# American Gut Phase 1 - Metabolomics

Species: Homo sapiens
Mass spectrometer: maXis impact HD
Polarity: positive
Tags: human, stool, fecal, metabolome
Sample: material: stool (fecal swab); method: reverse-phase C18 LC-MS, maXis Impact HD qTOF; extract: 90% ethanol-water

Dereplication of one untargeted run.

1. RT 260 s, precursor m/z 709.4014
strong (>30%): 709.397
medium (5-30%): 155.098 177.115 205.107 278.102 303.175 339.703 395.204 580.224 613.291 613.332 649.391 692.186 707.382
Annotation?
Ion C40H50FN8O3+; neutral C40H49FN8O3, RDBE 20; structure open.
Assigned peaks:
709.397 = C40H50FN8O3+ precursor
649.391 = C39H48FN7O+•
613.291 = C37H36FN7O+•
278.102 = C15H12N5O+
155.098 = C8H12FN2+

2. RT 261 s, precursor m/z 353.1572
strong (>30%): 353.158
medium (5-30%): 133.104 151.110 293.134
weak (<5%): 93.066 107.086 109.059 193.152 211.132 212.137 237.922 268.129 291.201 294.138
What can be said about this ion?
Composition C16H26NaO7+; not identified further. (p = 0.94).
Assigned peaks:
353.158 = C16H26NaO7+ precursor
293.134 = C14H22NaO5+ (loss of C2H4O2)
211.132 = C12H19O3+
151.110 = C8H16NaO+
107.086 = C8H11+

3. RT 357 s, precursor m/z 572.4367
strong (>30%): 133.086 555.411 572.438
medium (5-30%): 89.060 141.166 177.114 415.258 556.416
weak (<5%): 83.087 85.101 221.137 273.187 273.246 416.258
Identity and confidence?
Composition C28H62NO10+; not identified further. (p = 0.99).
Assigned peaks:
572.438 = C28H62NO10+ precursor
555.411 = C28H59O10+ (loss of NH3)
273.246 = C19H31N+•
221.137 = C10H21O5+
89.060 = C4H9O2+
85.101 = C6H13+

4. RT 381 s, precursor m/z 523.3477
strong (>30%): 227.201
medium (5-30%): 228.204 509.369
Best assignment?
C26H51O10+; most likely C26H50O10 as [M+H]+. No structure assigned. (p = 0.95).
Possible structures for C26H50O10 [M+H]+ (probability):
0.36 polysorbate 20, CCCCCCCCCCCC(=O)OCCOCC(OCCO)C1OCC(OCCO)C1OCCO
0.19 CCCCCCCCCCCC(=O)OCCOCCOCCOCCOCCOCCOCC(=O)O
0.45 none of these
Assigned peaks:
227.201 = C14H27O2+

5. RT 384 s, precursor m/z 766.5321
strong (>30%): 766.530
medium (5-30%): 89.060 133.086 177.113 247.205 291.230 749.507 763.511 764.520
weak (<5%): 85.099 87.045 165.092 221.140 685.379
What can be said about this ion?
Composition C39H76NO13+; not identified further. (p = 0.93).
Assigned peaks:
766.530 = C39H76NO13+ precursor
749.507 = C39H73O13+ (loss of NH3)
291.230 = C19H31O2+
247.205 = C17H27O+
221.140 = C13H19NO2+•
89.060 = C4H9O2+
87.045 = C4H7O2+

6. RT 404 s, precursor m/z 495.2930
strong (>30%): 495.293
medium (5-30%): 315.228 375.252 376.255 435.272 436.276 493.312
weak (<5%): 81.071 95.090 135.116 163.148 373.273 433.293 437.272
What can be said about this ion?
C25H44NaO8+; most likely C25H44O8 as [M+Na]+. No structure assigned. Likely class: Carboxylic acids and derivatives. (p = 0.94).
Assigned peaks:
495.293 = C25H44NaO8+ precursor
433.293 = C24H42NaO5+ (loss of CH2O3)
315.228 = C19H32NaO2+
163.148 = C12H19+
135.116 = C10H15+
81.071 = C6H9+

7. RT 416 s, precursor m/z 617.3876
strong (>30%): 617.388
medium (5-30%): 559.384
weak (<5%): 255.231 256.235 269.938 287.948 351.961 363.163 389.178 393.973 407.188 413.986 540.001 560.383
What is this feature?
C30H58NaO11+; most likely C30H58O11 as [M+Na]+. No structure assigned. (p = 0.93).
Possible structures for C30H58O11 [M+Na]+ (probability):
0.18 CCCCCCCCCCCCCC(=O)OCCOCCOCCOCCOCCOCCOCCOCC(=O)O (in silico)
0.82 none of these
Assigned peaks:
617.388 = C30H58NaO11+ precursor
559.384 = C30H55O9+ (loss of H3NaO2)
389.178 = C16H30NaO9+
255.231 = C16H31O2+
